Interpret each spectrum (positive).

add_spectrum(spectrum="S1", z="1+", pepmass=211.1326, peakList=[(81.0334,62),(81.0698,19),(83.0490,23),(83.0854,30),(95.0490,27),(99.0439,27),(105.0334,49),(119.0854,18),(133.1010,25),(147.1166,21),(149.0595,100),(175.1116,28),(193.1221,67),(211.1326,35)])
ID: Ion formula C12H19O3+; adduct and structure open. Observed at 4.9 min.
Assigned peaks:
m/z 81.0334 C5H5O+
m/z 81.0698 C6H9+
m/z 83.0490 C5H7O+
m/z 83.0854 C6H11+
m/z 95.0490 C6H7O+
m/z 99.0439 C5H7O2+
m/z 105.0334 C7H5O+
m/z 119.0854 C9H11+
m/z 133.1010 C10H13+
m/z 147.1166 C11H15+
m/z 149.0595 C9H9O2+
m/z 175.1116 C12H15O+
m/z 193.1221 C12H17O2+
m/z 211.1326 C12H19O3+ precursor

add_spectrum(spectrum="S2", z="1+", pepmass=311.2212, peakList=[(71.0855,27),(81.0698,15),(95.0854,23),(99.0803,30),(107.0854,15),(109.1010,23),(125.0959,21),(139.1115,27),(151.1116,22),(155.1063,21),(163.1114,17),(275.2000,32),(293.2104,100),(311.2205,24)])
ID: Ion formula C18H31O4+; adduct and structure open. Observed at 4.9 min.
Assigned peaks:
m/z 71.0855 C5H11+
m/z 81.0698 C6H9+
m/z 95.0854 C7H11+
m/z 99.0803 C6H11O+
m/z 107.0854 C8H11+
m/z 109.1010 C8H13+
m/z 125.0959 C8H13O+
m/z 139.1115 C9H15O+
m/z 151.1116 C10H15O+
m/z 155.1063 C9H15O2+
m/z 163.1114 C11H15O+
m/z 275.2000 C18H27O2+
m/z 293.2104 C18H29O3+
m/z 311.2205 C18H31O4+ precursor

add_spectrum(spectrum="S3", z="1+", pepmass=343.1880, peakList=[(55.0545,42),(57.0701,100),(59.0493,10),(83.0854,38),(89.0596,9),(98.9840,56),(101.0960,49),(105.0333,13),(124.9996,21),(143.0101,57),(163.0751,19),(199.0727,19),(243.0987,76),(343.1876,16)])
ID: Likely formula C14H31O7P ([M+H]+, ion C14H32O7P+). Class: Organic phosphoric acids and derivatives. Observed at 4.9 min.
Candidates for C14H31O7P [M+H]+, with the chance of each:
bis(2-butoxyethyl) 2-hydroxyethyl phosphate, CCCCOCCOP(=O)(OCCO)OCCOCCCC (0.30)
CCCCOCCOCCOP(=O)(O)OCCOCCCC (in silico) (0.11)
none of these (0.59)
Assigned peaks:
m/z 55.0545 C4H7+
m/z 57.0701 C4H9+
m/z 59.0493 C3H7O+
m/z 83.0854 C6H11+
m/z 89.0596 C4H9O2+
m/z 98.9840 H4O4P+
m/z 101.0960 C6H13O+
m/z 105.0333 C7H5O+
m/z 124.9996 C2H6O4P+
m/z 143.0101 C2H8O5P+
m/z 163.0751 C10H11O2+
m/z 199.0727 C6H16O5P+
m/z 243.0987 C8H20O6P+
m/z 343.1876 C14H32O7P+ precursor

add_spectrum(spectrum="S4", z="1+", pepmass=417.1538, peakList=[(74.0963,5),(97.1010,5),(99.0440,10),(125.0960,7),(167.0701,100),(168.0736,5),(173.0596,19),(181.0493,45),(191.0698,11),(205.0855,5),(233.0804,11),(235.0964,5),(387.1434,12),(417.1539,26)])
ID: Ion formula C22H25O8+; adduct and structure open. Observed at 4.9 min.
Assigned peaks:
m/z 97.1010 C7H13+
m/z 99.0440 C5H7O2+
m/z 125.0960 C8H13O+
m/z 167.0701 C9H11O3+
m/z 173.0596 C11H9O2+
m/z 181.0493 C9H9O4+
m/z 191.0698 C11H11O3+
m/z 205.0855 C12H13O3+
m/z 233.0804 C13H13O4+
m/z 235.0964 C13H15O4+
m/z 387.1434 C21H23O7+
m/z 417.1539 C22H25O8+ precursor

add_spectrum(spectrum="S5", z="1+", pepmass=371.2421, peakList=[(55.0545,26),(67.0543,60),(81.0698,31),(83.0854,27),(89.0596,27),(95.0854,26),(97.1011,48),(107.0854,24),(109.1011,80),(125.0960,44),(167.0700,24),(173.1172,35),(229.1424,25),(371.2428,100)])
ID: Ion formula C20H35O6+; adduct and structure open. Observed at 4.9 min.
Assigned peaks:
m/z 55.0545 C4H7+
m/z 67.0543 C5H7+
m/z 81.0698 C6H9+
m/z 83.0854 C6H11+
m/z 89.0596 C4H9O2+
m/z 95.0854 C7H11+
m/z 97.1011 C7H13+
m/z 107.0854 C8H11+
m/z 109.1011 C8H13+
m/z 125.0960 C8H13O+
m/z 167.0700 C9H11O3+
m/z 173.1172 C9H17O3+
m/z 229.1424 C12H21O4+
m/z 371.2428 C20H35O6+ precursor

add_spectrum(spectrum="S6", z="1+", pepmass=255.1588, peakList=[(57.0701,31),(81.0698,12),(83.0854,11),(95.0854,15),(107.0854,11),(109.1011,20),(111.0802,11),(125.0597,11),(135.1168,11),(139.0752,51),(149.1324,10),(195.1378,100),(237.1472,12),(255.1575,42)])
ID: Ion formula C14H23O4+; adduct and structure open. Observed at 5.0 min.
Assigned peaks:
m/z 57.0701 C4H9+
m/z 81.0698 C6H9+
m/z 83.0854 C6H11+
m/z 95.0854 C7H11+
m/z 107.0854 C8H11+
m/z 109.1011 C8H13+
m/z 111.0802 C7H11O+
m/z 125.0597 C7H9O2+
m/z 135.1168 C10H15+
m/z 139.0752 C8H11O2+
m/z 149.1324 C11H17+
m/z 195.1378 C12H19O2+
m/z 255.1575 C14H23O4+ precursor

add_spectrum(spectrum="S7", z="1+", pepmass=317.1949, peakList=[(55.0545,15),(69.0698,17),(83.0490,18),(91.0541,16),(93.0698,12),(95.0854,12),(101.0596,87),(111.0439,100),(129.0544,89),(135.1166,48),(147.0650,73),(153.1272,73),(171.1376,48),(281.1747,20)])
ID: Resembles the [M+H]+ spectrum of 3-hydroxydecanoyl glutamic acid (CCCCCCCC(O)CC(=O)NC(CCC(=O)O)C(=O)O, m/z 318.1911); the precursor differs by +CH -N. That gives C16H28O6 ([M+H]+). The scaffold is a hypothesis. Observed at 5.1 min.
Assigned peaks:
m/z 55.0545 C4H7+
m/z 69.0698 C5H9+
m/z 83.0490 C5H7O+
m/z 93.0698 C7H9+
m/z 95.0854 C7H11+
m/z 101.0596 C5H9O2+
m/z 129.0544 C6H9O3+
m/z 135.1166 C10H15+
m/z 147.0650 C6H11O4+
m/z 153.1272 C10H17O+
m/z 281.1747 C16H25O4+

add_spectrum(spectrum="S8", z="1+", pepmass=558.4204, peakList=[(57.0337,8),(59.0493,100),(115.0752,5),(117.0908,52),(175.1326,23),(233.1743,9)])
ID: PPG (9), CC(O)COC(C)COC(C)COC(C)COC(C)COC(C)COC(C)COC(C)COC(C)CO; C27H56O10, [M+NH4]+. No standard was run. Observed at 5.2 min.
Candidates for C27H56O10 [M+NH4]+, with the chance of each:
PPG (9), CC(O)COC(C)COC(C)COC(C)COC(C)COC(C)COC(C)COC(C)COC(C)CO (0.96)
none of these (0.04)
Assigned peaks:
m/z 57.0337 C3H5O+
m/z 59.0493 C3H7O+
m/z 115.0752 C6H11O2+
m/z 117.0908 C6H13O2+
m/z 175.1326 C9H19O3+
m/z 233.1743 C12H25O4+

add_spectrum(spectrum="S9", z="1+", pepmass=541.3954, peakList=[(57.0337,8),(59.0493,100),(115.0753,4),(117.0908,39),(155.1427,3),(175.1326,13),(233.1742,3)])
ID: [M+H]+, C27H56O10, CC(O)COC(C)COC(C)COC(C)COC(C)COC(C)COC(C)COC(C)COC(C)CO, PPG (9) [level 2]. Observed at 5.2 min.
Assigned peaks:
m/z 57.0337 C3H5O+
m/z 59.0493 C3H7O+
m/z 115.0753 C6H11O2+
m/z 117.0908 C6H13O2+
m/z 175.1326 C9H19O3+
m/z 233.1742 C12H25O4+

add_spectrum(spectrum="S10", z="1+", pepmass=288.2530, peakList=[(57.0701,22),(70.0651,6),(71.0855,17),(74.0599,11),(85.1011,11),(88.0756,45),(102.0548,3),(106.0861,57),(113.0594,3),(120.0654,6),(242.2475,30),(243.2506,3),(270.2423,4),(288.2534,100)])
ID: [M+H]+ of C16H33NO3. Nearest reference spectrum Lauryl diethanolamide, CCCCCCCCCCCC(=O)N(CCO)CCO; the fit is partial, so an isomer is as likely. Chain isomers are possible. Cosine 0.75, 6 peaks. Observed at 5.2 min.
Assigned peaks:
m/z 57.0701 C4H9+
m/z 70.0651 C4H8N+
m/z 71.0855 C5H11+
m/z 88.0756 C4H10NO+
m/z 106.0861 C4H12NO2+
m/z 270.2423 C16H32NO2+
m/z 288.2534 C16H34NO3+ precursor

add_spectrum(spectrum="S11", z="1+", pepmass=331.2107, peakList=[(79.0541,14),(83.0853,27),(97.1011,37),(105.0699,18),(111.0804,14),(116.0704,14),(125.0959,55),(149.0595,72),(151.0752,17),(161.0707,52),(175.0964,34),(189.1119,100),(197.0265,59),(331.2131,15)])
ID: Likely formula C17H30O6 ([M+H]+, ion C17H31O6+). Observed at 5.2 min.
Assigned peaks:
m/z 79.0541 C6H7+
m/z 83.0853 C6H11+
m/z 97.1011 C7H13+
m/z 105.0699 C8H9+
m/z 111.0804 C7H11O+
m/z 125.0959 C8H13O+
m/z 149.0595 C9H9O2+
m/z 151.0752 C9H11O2+
m/z 175.0964 C8H15O4+
m/z 189.1119 C9H17O4+
m/z 331.2131 C17H31O6+ precursor

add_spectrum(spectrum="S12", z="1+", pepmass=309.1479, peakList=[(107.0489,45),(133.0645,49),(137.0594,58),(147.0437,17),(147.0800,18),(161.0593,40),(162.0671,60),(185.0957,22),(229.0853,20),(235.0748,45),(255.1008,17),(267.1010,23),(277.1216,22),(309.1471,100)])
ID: Ion formula C20H21O3+; adduct and structure open. Observed at 5.3 min.
Assigned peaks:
m/z 107.0489 C7H7O+
m/z 133.0645 C9H9O+
m/z 137.0594 C8H9O2+
m/z 147.0437 C9H7O2+
m/z 147.0800 C10H11O+
m/z 161.0593 C10H9O2+
m/z 162.0671 C10H10O2+•
m/z 185.0957 C13H13O+
m/z 229.0853 C14H13O3+
m/z 235.0748 C16H11O2+
m/z 255.1008 C16H15O3+
m/z 267.1010 C17H15O3+
m/z 277.1216 C19H17O2+
m/z 309.1471 C20H21O3+ precursor

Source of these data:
Source given for the study: built environment
Acquired on: Q Exactive
Surface location: elevatorFloor
Method: C18 positive ESI Q Exactive Plus
Material: cloth surface swab
Extract: 50% ethanol
Setting: research building
Project: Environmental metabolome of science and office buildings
